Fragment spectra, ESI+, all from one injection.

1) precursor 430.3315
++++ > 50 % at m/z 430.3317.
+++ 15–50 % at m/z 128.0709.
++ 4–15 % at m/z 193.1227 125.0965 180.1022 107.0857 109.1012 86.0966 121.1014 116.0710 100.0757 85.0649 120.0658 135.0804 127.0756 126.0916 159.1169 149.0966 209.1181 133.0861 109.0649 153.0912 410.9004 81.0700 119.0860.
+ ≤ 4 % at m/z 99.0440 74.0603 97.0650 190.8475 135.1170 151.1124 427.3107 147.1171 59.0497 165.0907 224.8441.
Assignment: Composition C27H44NO3+; not identified further. RT 207 s.
Peaks: 59.0497: C3H7O+ | 74.0603: C3H8NO+ | 81.0700: C6H9+ | 85.0649: C5H9O+ | 86.0966: C5H12N+ | 97.0650: C6H9O+ | 99.0440: C5H7O2+ | 100.0757: C5H10NO+ | 107.0857: C8H11+ | 109.0649: C7H9O+ | 109.1012: C8H13+ | 116.0710: C5H10NO2+ | 119.0860: C9H11+ | 120.0658: C4H10NO3+ | 121.1014: C9H13+ | 125.0965: C8H13O+ | 126.0916: C7H12NO+ | 127.0756: C7H11O2+ | 128.0709: C6H10NO2+ | 135.0804: C9H11O+ | 135.1170: C10H15+ | 147.1171: C11H15+ | 149.0966: C10H13O+ | 151.1124: C10H15O+ | 153.0912: C9H13O2+ | 159.1169: C12H15+ | 165.0907: C10H13O2+ | 180.1022: C10H14NO2+ | 193.1227: C12H17O2+ | 209.1181: C12H17O3+ | 430.3317: C27H44NO3+ (precursor)

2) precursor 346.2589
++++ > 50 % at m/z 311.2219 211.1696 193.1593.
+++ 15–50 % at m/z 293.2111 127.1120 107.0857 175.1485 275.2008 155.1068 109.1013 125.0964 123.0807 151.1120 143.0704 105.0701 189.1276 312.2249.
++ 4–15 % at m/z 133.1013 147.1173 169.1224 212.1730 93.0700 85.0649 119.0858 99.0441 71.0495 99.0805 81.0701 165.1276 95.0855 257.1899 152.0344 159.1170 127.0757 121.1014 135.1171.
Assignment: C18H36NO5+; most likely C18H32O5 as [M+NH4]+. No structure assigned. RT 213 s.
Peaks: 71.0495: C4H7O+ | 81.0701: C6H9+ | 85.0649: C5H9O+ | 93.0700: C7H9+ | 95.0855: C7H11+ | 99.0441: C5H7O2+ | 99.0805: C6H11O+ | 105.0701: C8H9+ | 107.0857: C8H11+ | 109.1013: C8H13+ | 119.0858: C9H11+ | 121.1014: C9H13+ | 123.0807: C8H11O+ | 125.0964: C8H13O+ | 127.0757: C7H11O2+ | 127.1120: C8H15O+ | 133.1013: C10H13+ | 135.1171: C10H15+ | 143.0704: C7H11O3+ | 147.1173: C11H15+ | 151.1120: C10H15O+ | 155.1068: C9H15O2+ | 159.1170: C12H15+ | 165.1276: C11H17O+ | 169.1224: C10H17O2+ | 175.1485: C13H19+ | 189.1276: C13H17O+ | 211.1696: C13H23O2+ | 257.1899: C18H25O+ (H11NO4 lost) | 275.2008: C18H27O2+ (H9NO3 lost) | 293.2111: C18H29O3+ (2 H2O + NH3 lost) | 311.2219: C18H31O4+ (H2O + NH3 lost)

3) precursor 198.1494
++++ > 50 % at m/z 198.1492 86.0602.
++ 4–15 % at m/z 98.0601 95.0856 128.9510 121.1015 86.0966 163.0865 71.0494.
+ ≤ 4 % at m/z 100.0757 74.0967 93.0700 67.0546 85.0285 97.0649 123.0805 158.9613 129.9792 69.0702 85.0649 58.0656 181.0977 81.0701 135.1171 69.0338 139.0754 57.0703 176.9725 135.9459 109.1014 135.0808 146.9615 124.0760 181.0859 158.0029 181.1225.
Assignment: Best ion formula, uncertain: C11H20NO2+. RT 214 s.
Peaks: 58.0656: C3H8N+ | 67.0546: C5H7+ | 69.0338: C4H5O+ | 69.0702: C5H9+ | 71.0494: C4H7O+ | 74.0967: C4H12N+ | 81.0701: C6H9+ | 85.0285: C4H5O2+ | 85.0649: C5H9O+ | 86.0602: C4H8NO+ | 86.0966: C5H12N+ | 93.0700: C7H9+ | 95.0856: C7H11+ | 97.0649: C6H9O+ | 98.0601: C5H8NO+ | 100.0757: C5H10NO+ (C6H10O lost) | 121.1015: C9H13+ (C2H7NO2 lost) | 123.0805: C8H11O+ (C3H9NO lost) | 135.1171: C10H15+ (CH5NO2 lost) | 139.0754: C8H11O2+ (C3H9N lost) | 198.1492: C11H20NO2+ (precursor)

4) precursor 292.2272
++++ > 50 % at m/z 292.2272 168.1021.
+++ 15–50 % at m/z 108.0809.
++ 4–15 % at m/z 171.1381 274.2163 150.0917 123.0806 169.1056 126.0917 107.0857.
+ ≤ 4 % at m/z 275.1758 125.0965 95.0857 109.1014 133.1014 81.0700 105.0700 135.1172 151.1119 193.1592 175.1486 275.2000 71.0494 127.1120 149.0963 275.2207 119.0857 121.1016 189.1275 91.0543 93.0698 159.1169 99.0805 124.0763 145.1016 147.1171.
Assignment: Composition C18H30NO2+; not identified further. RT 215 s.
Peaks: 81.0700: C6H9+ | 95.0857: C7H11+ | 105.0700: C8H9+ | 107.0857: C8H11+ | 108.0809: C7H10N+ | 109.1014: C8H13+ | 123.0806: C8H11O+ | 125.0965: C8H13O+ | 126.0917: C7H12NO+ | 133.1014: C10H13+ | 150.0917: C9H12NO+ | 168.1021: C9H14NO2+ | 171.1381: C10H19O2+ | 274.2163: C18H28NO+ (H2O lost) | 292.2272: C18H30NO2+ (precursor)

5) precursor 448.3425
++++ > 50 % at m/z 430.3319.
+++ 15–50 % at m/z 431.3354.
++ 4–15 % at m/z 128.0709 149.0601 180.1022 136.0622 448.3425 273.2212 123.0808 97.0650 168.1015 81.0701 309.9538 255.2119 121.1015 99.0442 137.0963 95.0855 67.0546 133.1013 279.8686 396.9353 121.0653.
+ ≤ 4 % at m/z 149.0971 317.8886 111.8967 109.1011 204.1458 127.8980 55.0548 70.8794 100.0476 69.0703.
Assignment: Composition C27H46NO4+; not identified further. RT 216 s.
Peaks: 67.0546: C5H7+ | 81.0701: C6H9+ | 95.0855: C7H11+ | 97.0650: C6H9O+ | 99.0442: C5H7O2+ | 121.0653: C8H9O+ | 121.1015: C9H13+ | 123.0808: C8H11O+ | 128.0709: C6H10NO2+ | 133.1013: C10H13+ | 137.0963: C9H13O+ | 149.0601: C9H9O2+ | 168.1015: C9H14NO2+ | 180.1022: C10H14NO2+ | 255.2119: C19H27+ | 273.2212: C19H29O+ | 430.3319: C27H44NO3+ (H2O lost) | 448.3425: C27H46NO4+ (precursor)

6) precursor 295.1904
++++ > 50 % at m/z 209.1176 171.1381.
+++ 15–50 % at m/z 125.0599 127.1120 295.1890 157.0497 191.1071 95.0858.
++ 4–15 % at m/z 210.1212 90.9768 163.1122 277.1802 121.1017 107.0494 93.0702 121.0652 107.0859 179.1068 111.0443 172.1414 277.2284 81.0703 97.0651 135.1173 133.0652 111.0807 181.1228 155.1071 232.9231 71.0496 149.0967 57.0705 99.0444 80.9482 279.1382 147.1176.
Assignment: Composition C17H27O4+; not identified further. RT 218 s.
Peaks: 57.0705: C4H9+ | 71.0496: C4H7O+ | 81.0703: C6H9+ | 93.0702: C7H9+ | 95.0858: C7H11+ | 97.0651: C6H9O+ | 99.0444: C5H7O2+ | 107.0494: C7H7O+ | 107.0859: C8H11+ | 111.0443: C6H7O2+ | 111.0807: C7H11O+ | 121.0652: C8H9O+ | 121.1017: C9H13+ | 125.0599: C7H9O2+ | 127.1120: C8H15O+ | 133.0652: C9H9O+ | 135.1173: C10H15+ | 147.1176: C11H15+ | 149.0967: C10H13O+ | 155.1071: C9H15O2+ | 157.0497: C7H9O4+ | 163.1122: C11H15O+ | 171.1381: C10H19O2+ | 179.1068: C11H15O2+ | 181.1228: C11H17O2+ | 191.1071: C12H15O2+ | 209.1176: C12H17O3+ (C5H10O lost) | 277.1802: C17H25O3+ (H2O lost) | 295.1890: C17H27O4+ (precursor)

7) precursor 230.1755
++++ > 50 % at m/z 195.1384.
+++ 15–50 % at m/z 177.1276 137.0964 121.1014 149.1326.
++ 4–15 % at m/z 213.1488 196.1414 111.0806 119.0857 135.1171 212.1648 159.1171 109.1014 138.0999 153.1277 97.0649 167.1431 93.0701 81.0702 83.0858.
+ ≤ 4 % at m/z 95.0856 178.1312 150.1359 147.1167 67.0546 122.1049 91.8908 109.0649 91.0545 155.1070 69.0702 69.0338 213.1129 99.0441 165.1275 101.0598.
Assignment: C12H24NO3+; most likely C12H20O3 as [M+NH4]+. No structure assigned. Likely class: Lactones. RT 218 s.
Peaks: 81.0702: C6H9+ | 83.0858: C6H11+ | 93.0701: C7H9+ | 97.0649: C6H9O+ | 109.1014: C8H13+ | 111.0806: C7H11O+ | 119.0857: C9H11+ | 121.1014: C9H13+ | 135.1171: C10H15+ (C2H9NO3 lost) | 137.0964: C9H13O+ (C3H11NO2 lost) | 149.1326: C11H17+ (CH7NO3 lost) | 153.1277: C10H17O+ (C2H7NO2 lost) | 159.1171: C12H15+ (H9NO3 lost) | 167.1431: C11H19O+ (CH5NO2 lost) | 177.1276: C12H17O+ (2 H2O + NH3 lost) | 195.1384: C12H19O2+ (H2O + NH3 lost) | 212.1648: C12H22NO2+ (H2O lost) | 213.1488: C12H21O3+ (NH3 lost)

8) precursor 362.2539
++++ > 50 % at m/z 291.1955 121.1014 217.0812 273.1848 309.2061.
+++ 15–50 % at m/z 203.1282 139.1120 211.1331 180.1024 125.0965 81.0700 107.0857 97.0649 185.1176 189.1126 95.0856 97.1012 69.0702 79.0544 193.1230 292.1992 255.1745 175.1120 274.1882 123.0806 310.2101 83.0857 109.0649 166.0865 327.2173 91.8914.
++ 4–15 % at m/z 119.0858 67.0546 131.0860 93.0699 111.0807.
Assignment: Composition C18H36NO6+; not identified further. RT 219 s.
Peaks: 67.0546: C5H7+ | 69.0702: C5H9+ | 79.0544: C6H7+ | 81.0700: C6H9+ | 83.0857: C6H11+ | 93.0699: C7H9+ | 95.0856: C7H11+ | 97.0649: C6H9O+ | 97.1012: C7H13+ | 107.0857: C8H11+ | 109.0649: C7H9O+ | 111.0807: C7H11O+ | 119.0858: C9H11+ | 121.1014: C9H13+ | 123.0806: C8H11O+ | 125.0965: C8H13O+ | 131.0860: C10H11+ | 139.1120: C9H15O+ | 166.0865: C9H12NO2+ | 175.1120: C12H15O+ | 180.1024: C10H14NO2+ | 185.1176: C10H17O3+ | 189.1126: C9H17O4+ | 193.1230: C12H17O2+ | 203.1282: C10H19O4+ | 273.1848: C18H25O2+ (H11NO4 lost) | 291.1955: C18H27O3+ (H9NO3 lost) | 309.2061: C18H29O4+ (2 H2O + NH3 lost) | 327.2173: C18H31O5+ (H2O + NH3 lost)

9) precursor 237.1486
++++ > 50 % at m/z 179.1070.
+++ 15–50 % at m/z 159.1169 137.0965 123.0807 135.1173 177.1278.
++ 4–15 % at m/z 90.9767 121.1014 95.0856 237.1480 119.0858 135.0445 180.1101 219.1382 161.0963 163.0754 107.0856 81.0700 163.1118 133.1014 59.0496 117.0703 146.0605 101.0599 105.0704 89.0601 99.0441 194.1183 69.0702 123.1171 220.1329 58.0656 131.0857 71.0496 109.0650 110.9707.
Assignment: Composition C14H21O3+; not identified further. RT 220 s.
Peaks: 59.0496: C3H7O+ | 69.0702: C5H9+ | 71.0496: C4H7O+ | 81.0700: C6H9+ | 95.0856: C7H11+ | 99.0441: C5H7O2+ | 101.0599: C5H9O2+ | 105.0704: C8H9+ | 107.0856: C8H11+ | 109.0650: C7H9O+ | 117.0703: C9H9+ | 119.0858: C9H11+ | 121.1014: C9H13+ | 123.0807: C8H11O+ | 123.1171: C9H15+ | 131.0857: C10H11+ | 133.1014: C10H13+ | 135.0445: C8H7O2+ | 135.1173: C10H15+ | 137.0965: C9H13O+ | 159.1169: C12H15+ (C2H6O3 lost) | 161.0963: C11H13O+ (C3H8O2 lost) | 163.0754: C10H11O2+ (C4H10O lost) | 163.1118: C11H15O+ (C3H6O2 lost) | 177.1278: C12H17O+ (C2H4O2 lost) | 179.1070: C11H15O2+ (C3H6O lost) | 219.1382: C14H19O2+ (H2O lost) | 237.1480: C14H21O3+ (precursor)

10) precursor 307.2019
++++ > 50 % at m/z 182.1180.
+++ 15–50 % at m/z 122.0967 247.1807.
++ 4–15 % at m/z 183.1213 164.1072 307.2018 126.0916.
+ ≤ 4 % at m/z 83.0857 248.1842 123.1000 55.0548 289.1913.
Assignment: Best ion formula, uncertain: C17H27N2O3+. RT 220 s.
Peaks: 122.0967: C8H12N+ | 126.0916: C7H12NO+ | 164.1072: C10H14NO+ | 182.1180: C10H16NO2+ | 247.1807: C15H23N2O+ (C2H4O2 lost) | 307.2018: C17H27N2O3+ (precursor)

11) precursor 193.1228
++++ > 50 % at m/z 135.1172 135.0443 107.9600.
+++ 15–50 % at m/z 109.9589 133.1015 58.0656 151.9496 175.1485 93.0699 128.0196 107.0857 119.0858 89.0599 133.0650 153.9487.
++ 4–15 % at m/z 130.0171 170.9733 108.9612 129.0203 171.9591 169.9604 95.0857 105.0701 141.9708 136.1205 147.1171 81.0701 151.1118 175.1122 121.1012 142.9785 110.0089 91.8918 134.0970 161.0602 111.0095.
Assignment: Composition C12H17O2+; not identified further. RT 222 s.
Peaks: 81.0701: C6H9+ | 93.0699: C7H9+ | 95.0857: C7H11+ (C5H6O2 lost) | 105.0701: C8H9+ (C4H8O2 lost) | 107.0857: C8H11+ (C4H6O2 lost) | 119.0858: C9H11+ (C3H6O2 lost) | 121.1012: C9H13+ (C3H4O2 lost) | 133.0650: C9H9O+ (C3H8O lost) | 133.1015: C10H13+ (C2H4O2 lost) | 135.0443: C8H7O2+ (C4H10 lost) | 135.1172: C10H15+ (C2H2O2 lost) | 147.1171: C11H15+ (CH2O2 lost) | 151.1118: C10H15O+ (C2H2O lost) | 175.1122: C12H15O+ (H2O lost)
Candidates for C12H16O2 [M+H]+, with the chance of each: 0.32 Benzyl isovalerate, CC(C)CC(=O)OCc1ccccc1 | 0.09 2-(1-adamantyl)-2-oxoacetaldehyde, O=CC(=O)C12CC3CC(CC(C3)C1)C2 | 0.04 adamantane-1,3-dicarbaldehyde, O=CC12CC3CC(C1)CC(C=O)(C3)C2 | 0.55 something else

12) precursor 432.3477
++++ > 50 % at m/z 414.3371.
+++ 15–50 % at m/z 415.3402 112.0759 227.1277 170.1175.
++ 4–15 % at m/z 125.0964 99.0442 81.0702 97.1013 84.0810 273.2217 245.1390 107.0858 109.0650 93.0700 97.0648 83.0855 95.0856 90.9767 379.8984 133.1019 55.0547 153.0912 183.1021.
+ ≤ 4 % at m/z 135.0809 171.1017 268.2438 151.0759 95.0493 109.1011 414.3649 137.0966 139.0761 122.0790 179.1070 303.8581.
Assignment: C27H46NO3+; most likely C27H45NO3 as [M+H]+. No structure assigned. RT 223 s.
Peaks: 55.0547: C4H7+ | 81.0702: C6H9+ | 83.0855: C6H11+ | 84.0810: C5H10N+ | 93.0700: C7H9+ | 95.0856: C7H11+ | 97.0648: C6H9O+ | 97.1013: C7H13+ | 99.0442: C5H7O2+ | 107.0858: C8H11+ | 109.0650: C7H9O+ | 112.0759: C6H10NO+ | 125.0964: C8H13O+ | 133.1019: C10H13+ | 153.0912: C9H13O2+ | 170.1175: C9H16NO2+ | 183.1021: C10H15O3+ | 273.2217: C19H29O+ | 414.3371: C27H44NO2+ (H2O lost)
Candidates for C27H45NO3 [M+H]+, with the chance of each: 0.27 Peimine, CC1CCC2N(C1)CC1C3CC4C(CC(O)C5CC(O)CCC54C)C3CCC1C2(C)O | 0.10 CC1CCC2C(C)C3CCC4(O)C(CC5C4CC(O)C4CC(O)CCC45C)C3CN2C1 | 0.05 CC1CNC2C(C)C3C(CC4C5CCC6CC(O)CCC6(C)C5CCC43C)OC2(O)C1 | 0.04 CC1CCC2C(C)C3CC(O)C4C(CC5C4CC(O)C4CC(O)CCC45C)C3CN2C1 | 0.54 something else

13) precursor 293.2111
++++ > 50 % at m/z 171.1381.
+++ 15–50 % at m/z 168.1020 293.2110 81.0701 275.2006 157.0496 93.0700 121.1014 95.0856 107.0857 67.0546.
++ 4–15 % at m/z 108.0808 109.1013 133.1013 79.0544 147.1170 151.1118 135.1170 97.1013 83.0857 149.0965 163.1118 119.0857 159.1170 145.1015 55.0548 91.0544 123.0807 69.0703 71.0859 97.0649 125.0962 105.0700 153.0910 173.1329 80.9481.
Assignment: Composition C18H29O3+; not identified further. RT 226 s.
Peaks: 55.0548: C4H7+ | 67.0546: C5H7+ | 69.0703: C5H9+ | 71.0859: C5H11+ | 79.0544: C6H7+ | 81.0701: C6H9+ | 83.0857: C6H11+ | 91.0544: C7H7+ | 93.0700: C7H9+ | 95.0856: C7H11+ | 97.0649: C6H9O+ | 97.1013: C7H13+ | 105.0700: C8H9+ | 107.0857: C8H11+ | 109.1013: C8H13+ | 119.0857: C9H11+ | 121.1014: C9H13+ | 123.0807: C8H11O+ | 125.0962: C8H13O+ | 133.1013: C10H13+ | 135.1170: C10H15+ | 145.1015: C11H13+ | 147.1170: C11H15+ | 149.0965: C10H13O+ | 151.1118: C10H15O+ | 153.0910: C9H13O2+ | 159.1170: C12H15+ | 163.1118: C11H15O+ | 171.1381: C10H19O2+ | 173.1329: C13H17+ | 275.2006: C18H27O2+ (H2O lost) | 293.2110: C18H29O3+ (precursor)

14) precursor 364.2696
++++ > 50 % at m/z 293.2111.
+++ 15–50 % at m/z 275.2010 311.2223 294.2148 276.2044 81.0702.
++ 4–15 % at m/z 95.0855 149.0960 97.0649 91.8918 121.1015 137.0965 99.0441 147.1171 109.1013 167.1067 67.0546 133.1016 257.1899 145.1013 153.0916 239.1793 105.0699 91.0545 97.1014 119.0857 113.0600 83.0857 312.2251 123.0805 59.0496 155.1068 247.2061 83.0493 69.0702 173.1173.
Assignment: C18H38NO6+; most likely C18H34O6 as [M+NH4]+. No structure assigned. Likely class: Fatty Acyls. RT 228 s.
Peaks: 59.0496: C3H7O+ | 67.0546: C5H7+ | 69.0702: C5H9+ | 81.0702: C6H9+ | 83.0493: C5H7O+ | 83.0857: C6H11+ | 91.0545: C7H7+ | 95.0855: C7H11+ | 97.0649: C6H9O+ | 97.1014: C7H13+ | 99.0441: C5H7O2+ | 105.0699: C8H9+ | 109.1013: C8H13+ | 113.0600: C6H9O2+ | 119.0857: C9H11+ | 121.1015: C9H13+ | 123.0805: C8H11O+ | 133.1016: C10H13+ | 137.0965: C9H13O+ | 145.1013: C11H13+ | 147.1171: C11H15+ | 149.0960: C10H13O+ | 153.0916: C9H13O2+ | 155.1068: C9H15O2+ | 167.1067: C10H15O2+ | 173.1173: C9H17O3+ | 247.2061: C17H27O+ | 275.2010: C18H27O2+ (H11NO4 lost) | 293.2111: C18H29O3+ (H9NO3 lost) | 311.2223: C18H31O4+ (2 H2O + NH3 lost)
Candidates for C18H34O6 [M+NH4]+, with the chance of each: 0.30 Phloionic acid, O=C(O)CCCCCCCC(O)C(O)CCCCCCCC(=O)O | 0.70 something else

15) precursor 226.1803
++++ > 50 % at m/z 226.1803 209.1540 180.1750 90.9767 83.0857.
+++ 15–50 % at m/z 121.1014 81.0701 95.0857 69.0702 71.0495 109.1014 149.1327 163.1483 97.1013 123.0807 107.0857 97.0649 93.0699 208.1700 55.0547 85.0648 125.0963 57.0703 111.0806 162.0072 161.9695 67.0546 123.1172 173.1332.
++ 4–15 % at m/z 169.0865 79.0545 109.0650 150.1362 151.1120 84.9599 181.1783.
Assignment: Composition C13H24NO2+; not identified further. RT 230 s.
Peaks: 55.0547: C4H7+ | 57.0703: C4H9+ | 67.0546: C5H7+ | 69.0702: C5H9+ | 71.0495: C4H7O+ | 79.0545: C6H7+ | 81.0701: C6H9+ | 83.0857: C6H11+ | 85.0648: C5H9O+ | 93.0699: C7H9+ | 95.0857: C7H11+ | 97.0649: C6H9O+ | 97.1013: C7H13+ | 107.0857: C8H11+ | 109.0650: C7H9O+ | 109.1014: C8H13+ | 111.0806: C7H11O+ | 121.1014: C9H13+ | 123.0807: C8H11O+ | 123.1172: C9H15+ | 125.0963: C8H13O+ | 149.1327: C11H17+ (C2H7NO2 lost) | 151.1120: C10H15O+ (C3H9NO lost) | 163.1483: C12H19+ (CH5NO2 lost) | 173.1332: C13H17+ (2 H2O + NH3 lost) | 180.1750: C12H22N+ (CH2O2 lost) | 208.1700: C13H22NO+ (H2O lost) | 209.1540: C13H21O2+ (NH3 lost) | 226.1803: C13H24NO2+ (precursor)

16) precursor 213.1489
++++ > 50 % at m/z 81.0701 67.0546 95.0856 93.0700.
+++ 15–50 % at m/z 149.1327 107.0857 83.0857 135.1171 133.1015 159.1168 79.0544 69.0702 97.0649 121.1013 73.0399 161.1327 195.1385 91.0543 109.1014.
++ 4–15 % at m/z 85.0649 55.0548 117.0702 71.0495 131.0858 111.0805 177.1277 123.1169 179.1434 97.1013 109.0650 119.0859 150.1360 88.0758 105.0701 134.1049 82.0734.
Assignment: Composition C12H21O3+; not identified further. RT 233 s.
Peaks: 55.0548: C4H7+ | 67.0546: C5H7+ | 69.0702: C5H9+ | 71.0495: C4H7O+ | 79.0544: C6H7+ | 81.0701: C6H9+ | 83.0857: C6H11+ | 85.0649: C5H9O+ | 91.0543: C7H7+ | 93.0700: C7H9+ | 95.0856: C7H11+ | 97.0649: C6H9O+ | 97.1013: C7H13+ | 105.0701: C8H9+ | 107.0857: C8H11+ | 109.0650: C7H9O+ | 109.1014: C8H13+ | 111.0805: C7H11O+ | 117.0702: C9H9+ (C3H12O3 lost) | 119.0859: C9H11+ (C3H10O3 lost) | 121.1013: C9H13+ (C3H8O3 lost) | 123.1169: C9H15+ (C3H6O3 lost) | 131.0858: C10H11+ (C2H10O3 lost) | 133.1015: C10H13+ (C2H8O3 lost) | 135.1171: C10H15+ (C2H6O3 lost) | 149.1327: C11H17+ (CH2O2 + H2O lost) | 159.1168: C12H15+ (3 H2O lost) | 177.1277: C12H17O+ (2 H2O lost) | 195.1385: C12H19O2+ (H2O lost)

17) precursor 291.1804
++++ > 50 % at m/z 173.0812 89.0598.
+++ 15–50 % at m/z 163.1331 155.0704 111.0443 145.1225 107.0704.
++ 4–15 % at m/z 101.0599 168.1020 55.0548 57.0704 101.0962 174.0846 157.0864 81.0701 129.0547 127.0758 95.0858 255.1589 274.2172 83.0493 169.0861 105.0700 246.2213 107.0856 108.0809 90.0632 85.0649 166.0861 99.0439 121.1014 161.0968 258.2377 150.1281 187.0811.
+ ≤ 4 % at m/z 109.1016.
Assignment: C14H27O6+; most likely C14H26O6 as [M+H]+. No structure assigned. RT 236 s.
Peaks: 55.0548: C4H7+ | 57.0704: C4H9+ | 81.0701: C6H9+ | 83.0493: C5H7O+ | 85.0649: C5H9O+ | 89.0598: C4H9O2+ | 95.0858: C7H11+ | 99.0439: C5H7O2+ | 101.0599: C5H9O2+ | 101.0962: C6H13O+ | 105.0700: C8H9+ | 107.0704: C4H11O3+ | 107.0856: C8H11+ | 111.0443: C6H7O2+ | 121.1014: C9H13+ | 127.0758: C7H11O2+ | 129.0547: C6H9O3+ | 145.1225: C8H17O2+ | 155.0704: C8H11O3+ | 157.0864: C8H13O3+ | 161.0968: C11H13O+ | 163.1331: C8H19O3+ | 173.0812: C8H13O4+ | 255.1589: C14H23O4+ (2 H2O lost)
Candidates for C14H26O6 [M+H]+, with the chance of each: 0.46 6-[2-(2-butoxyethoxy)ethoxy]-6-oxohexanoic acid, CCCCOCCOCCOC(=O)CCCCC(=O)O | 0.54 something else

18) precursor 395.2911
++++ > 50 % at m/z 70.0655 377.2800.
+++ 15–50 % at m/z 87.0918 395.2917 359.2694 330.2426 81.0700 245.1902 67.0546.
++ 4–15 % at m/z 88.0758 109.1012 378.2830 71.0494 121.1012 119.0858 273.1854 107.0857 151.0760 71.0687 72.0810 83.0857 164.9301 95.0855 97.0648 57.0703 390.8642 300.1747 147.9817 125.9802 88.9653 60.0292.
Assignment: C22H39N2O4+; most likely C22H38N2O4 as [M+H]+. No structure assigned. RT 237 s.
Peaks: 57.0703: C4H9+ | 67.0546: C5H7+ | 70.0655: C4H8N+ | 71.0494: C4H7O+ | 72.0810: C4H10N+ | 81.0700: C6H9+ | 83.0857: C6H11+ | 87.0918: C4H11N2+ | 88.0758: C4H10NO+ | 95.0855: C7H11+ | 97.0648: C6H9O+ | 107.0857: C8H11+ | 109.1012: C8H13+ | 119.0858: C9H11+ | 121.1012: C9H13+ | 151.0760: C9H11O2+ | 245.1902: C17H25O+ | 330.2426: C21H32NO2+ (CH7NO2 lost) | 359.2694: C22H35N2O2+ (2 H2O lost) | 377.2800: C22H37N2O3+ (H2O lost) | 395.2917: C22H39N2O4+ (precursor)

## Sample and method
Organism: Homo sapiens
Instrument: Q Exactive
Study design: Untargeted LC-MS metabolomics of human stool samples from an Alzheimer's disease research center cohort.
Material: stool
Study: U19 Stanford ADRC Samples
